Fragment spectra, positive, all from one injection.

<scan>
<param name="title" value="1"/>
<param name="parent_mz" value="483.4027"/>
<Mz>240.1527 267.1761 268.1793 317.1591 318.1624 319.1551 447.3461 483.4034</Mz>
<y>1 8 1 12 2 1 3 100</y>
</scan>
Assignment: No annotation. It comes off at 2278 s.

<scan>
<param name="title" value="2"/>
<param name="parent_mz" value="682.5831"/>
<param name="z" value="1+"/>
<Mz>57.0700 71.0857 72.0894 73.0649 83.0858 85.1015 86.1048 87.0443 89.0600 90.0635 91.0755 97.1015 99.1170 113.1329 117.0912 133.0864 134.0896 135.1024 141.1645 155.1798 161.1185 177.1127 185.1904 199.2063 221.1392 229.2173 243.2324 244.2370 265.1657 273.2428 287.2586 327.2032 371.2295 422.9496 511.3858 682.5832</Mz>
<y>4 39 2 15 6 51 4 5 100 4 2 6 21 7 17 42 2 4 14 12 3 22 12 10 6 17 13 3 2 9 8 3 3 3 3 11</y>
<ion>"C4H9+" "C5H11+" "" "C4H9O+" "C6H11+" "C6H13+" "" "C4H7O2+" "" "" "" "C7H13+" "C7H15+" "C8H17+" "C6H13O2+" "" "" "" "C10H21+" "C11H23+" "" "" "C12H25O+" "C13H27O+" "" "C14H29O2+" "C15H31O2+" "" "" "C16H33O3+" "C17H35O3+" "" "" "" "" "C37H80NO9+ (precursor)"</ion>
</scan>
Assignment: C37H80NO9+; most likely C37H76O9 as [M+NH4]+. No structure assigned. It comes off at 2287 s.
Candidates for C37H76O9 [M+NH4]+, with the chance of each: CCCCCCCCCCCOCCOCCOCCOCCOCCOCCOCCOCCOCCCCCCCCCC (in silico): 0.12; something else: 0.88

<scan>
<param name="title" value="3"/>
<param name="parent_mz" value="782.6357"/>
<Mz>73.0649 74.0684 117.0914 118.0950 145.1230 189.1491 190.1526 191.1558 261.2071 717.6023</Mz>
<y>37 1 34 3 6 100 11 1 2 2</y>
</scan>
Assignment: Not annotated. It comes off at 2293 s.

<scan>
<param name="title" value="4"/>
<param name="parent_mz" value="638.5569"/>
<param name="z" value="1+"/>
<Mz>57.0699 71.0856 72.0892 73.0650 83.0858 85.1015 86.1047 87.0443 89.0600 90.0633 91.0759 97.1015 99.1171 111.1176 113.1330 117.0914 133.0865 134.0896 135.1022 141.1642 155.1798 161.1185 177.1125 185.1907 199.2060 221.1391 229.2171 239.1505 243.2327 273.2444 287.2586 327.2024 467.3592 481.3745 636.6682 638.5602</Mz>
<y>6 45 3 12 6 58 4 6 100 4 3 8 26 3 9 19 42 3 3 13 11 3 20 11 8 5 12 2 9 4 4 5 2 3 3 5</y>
<ion>"C4H9+" "C5H11+" "" "C4H9O+" "C6H11+" "C6H13+" "" "C4H7O2+" "" "" "" "C7H13+" "C7H15+" "" "C8H17+" "C6H13O2+" "" "" "" "C10H21+" "C11H23+" "" "" "C12H25O+" "C13H27O+" "" "C14H29O2+" "" "C15H31O2+" "C16H33O3+" "C17H35O3+" "C14H31O8+" "" "" "" "C35H76NO8+ (precursor)"</ion>
</scan>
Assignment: C35H76NO8+; most likely C35H72O8 as [M+NH4]+. No structure assigned. It comes off at 2301 s.
Candidates for C35H72O8 [M+NH4]+, with the chance of each: CCCCCCCCCCCOCCOCCOCCOCCOCCOCCOCCOCCCCCCCCCC (in silico): 0.13; something else: 0.87

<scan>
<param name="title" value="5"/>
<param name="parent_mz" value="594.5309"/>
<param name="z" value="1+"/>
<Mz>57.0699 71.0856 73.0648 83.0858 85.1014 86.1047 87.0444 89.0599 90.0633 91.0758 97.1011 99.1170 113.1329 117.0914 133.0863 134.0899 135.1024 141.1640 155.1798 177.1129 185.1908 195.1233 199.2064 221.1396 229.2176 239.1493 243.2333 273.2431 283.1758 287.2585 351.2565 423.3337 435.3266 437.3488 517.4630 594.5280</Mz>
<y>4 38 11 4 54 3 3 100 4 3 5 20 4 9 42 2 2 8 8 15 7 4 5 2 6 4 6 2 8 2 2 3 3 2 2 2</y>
<ion>"C4H9+" "C5H11+" "C4H9O+" "" "C6H13+" "" "" "" "" "" "C7H13+" "C7H15+" "" "C6H13O2+" "" "" "" "C10H21+" "C11H23+" "" "C12H25O+" "" "C13H27O+" "" "C14H29O2+" "C10H23O6+" "C15H31O2+" "" "C12H27O7+" "" "" "" "" "" "" "C33H72NO7+ (precursor)"</ion>
</scan>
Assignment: C33H72NO7+; most likely C33H68O7 as [M+NH4]+. No structure assigned. It comes off at 2322 s.
Candidates for C33H68O7 [M+NH4]+, with the chance of each: CCCCCCCCCCCOCCOCCOCCOCCOCCOCCOCCCCCCCCCC (in silico): 0.12; something else: 0.88

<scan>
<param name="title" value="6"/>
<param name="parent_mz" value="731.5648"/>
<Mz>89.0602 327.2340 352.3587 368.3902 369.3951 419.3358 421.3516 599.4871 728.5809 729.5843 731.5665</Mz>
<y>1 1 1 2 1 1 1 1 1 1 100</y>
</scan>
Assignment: Not annotated. It comes off at 2323 s.

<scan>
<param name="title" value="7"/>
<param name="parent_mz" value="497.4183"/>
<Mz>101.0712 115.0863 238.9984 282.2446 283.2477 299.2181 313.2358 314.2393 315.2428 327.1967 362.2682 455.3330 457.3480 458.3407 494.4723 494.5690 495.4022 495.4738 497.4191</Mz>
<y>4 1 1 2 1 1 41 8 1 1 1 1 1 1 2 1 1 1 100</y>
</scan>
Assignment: Unknown. It comes off at 2328 s.

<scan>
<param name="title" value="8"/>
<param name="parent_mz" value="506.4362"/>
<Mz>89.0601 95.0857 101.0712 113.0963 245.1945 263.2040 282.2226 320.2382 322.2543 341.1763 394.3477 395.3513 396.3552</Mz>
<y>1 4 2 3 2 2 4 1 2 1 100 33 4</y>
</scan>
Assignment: No annotation. It comes off at 2339 s.

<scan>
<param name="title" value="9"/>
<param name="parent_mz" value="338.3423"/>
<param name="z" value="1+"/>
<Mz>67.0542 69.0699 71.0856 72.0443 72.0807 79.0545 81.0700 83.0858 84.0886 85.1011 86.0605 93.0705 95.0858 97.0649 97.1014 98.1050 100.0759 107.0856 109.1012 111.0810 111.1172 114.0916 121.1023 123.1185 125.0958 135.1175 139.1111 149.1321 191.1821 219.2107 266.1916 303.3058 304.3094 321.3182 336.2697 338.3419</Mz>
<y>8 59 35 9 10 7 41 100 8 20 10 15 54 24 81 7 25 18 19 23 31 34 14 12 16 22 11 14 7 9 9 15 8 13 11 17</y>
<ion>"C5H7+" "C5H9+" "C5H11+" "C3H6NO+" "C4H10N+" "C6H7+" "C6H9+" "C6H11+" "" "C6H13+" "C4H8NO+" "C7H9+" "C7H11+" "C6H9O+" "C7H13+" "" "C5H10NO+" "C8H11+" "C8H13+" "C7H11O+" "C8H15+" "C6H12NO+" "C9H13+" "" "C8H13O+" "C10H15+" "C9H15O+" "C11H17+" "" "" "" "C22H39+ (H2O + NH3 lost)" "" "" "" "C22H44NO+ (precursor)"</ion>
</scan>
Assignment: Composition C22H44NO+; not identified further. It comes off at 2355 s.

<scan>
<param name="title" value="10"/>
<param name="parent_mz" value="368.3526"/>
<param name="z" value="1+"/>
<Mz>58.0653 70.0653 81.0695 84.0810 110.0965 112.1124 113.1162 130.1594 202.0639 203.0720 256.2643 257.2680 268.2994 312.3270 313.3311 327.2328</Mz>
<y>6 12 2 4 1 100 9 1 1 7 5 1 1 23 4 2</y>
<ion>"C3H8N+" "C4H8N+" "" "" "" "C7H14N+" "" "" "" "" "C16H34NO+" "" "" "C20H42NO+ (C3H4O lost)" "" ""</ion>
</scan>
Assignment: C23H46NO2+; most likely C23H45NO2 as [M+H]+. No structure assigned. It comes off at 2364 s.

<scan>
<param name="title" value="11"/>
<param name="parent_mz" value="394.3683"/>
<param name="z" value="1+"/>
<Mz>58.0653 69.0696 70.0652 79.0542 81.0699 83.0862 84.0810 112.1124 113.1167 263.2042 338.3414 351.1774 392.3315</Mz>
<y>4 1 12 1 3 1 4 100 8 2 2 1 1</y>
<ion>"C3H8N+" "" "C4H8N+" "" "" "" "" "C7H14N+" "" "" "" "" ""</ion>
</scan>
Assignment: C25H48NO2+; most likely C25H47NO2 as [M+H]+. No structure assigned. It comes off at 2366 s.

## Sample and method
Mass spectrometer: maXis
Preparation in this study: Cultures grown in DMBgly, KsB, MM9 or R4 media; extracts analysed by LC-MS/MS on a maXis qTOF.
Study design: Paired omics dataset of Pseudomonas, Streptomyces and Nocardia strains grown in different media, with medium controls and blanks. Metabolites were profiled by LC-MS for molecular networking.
Medium: R4
Run type: medium control
Project: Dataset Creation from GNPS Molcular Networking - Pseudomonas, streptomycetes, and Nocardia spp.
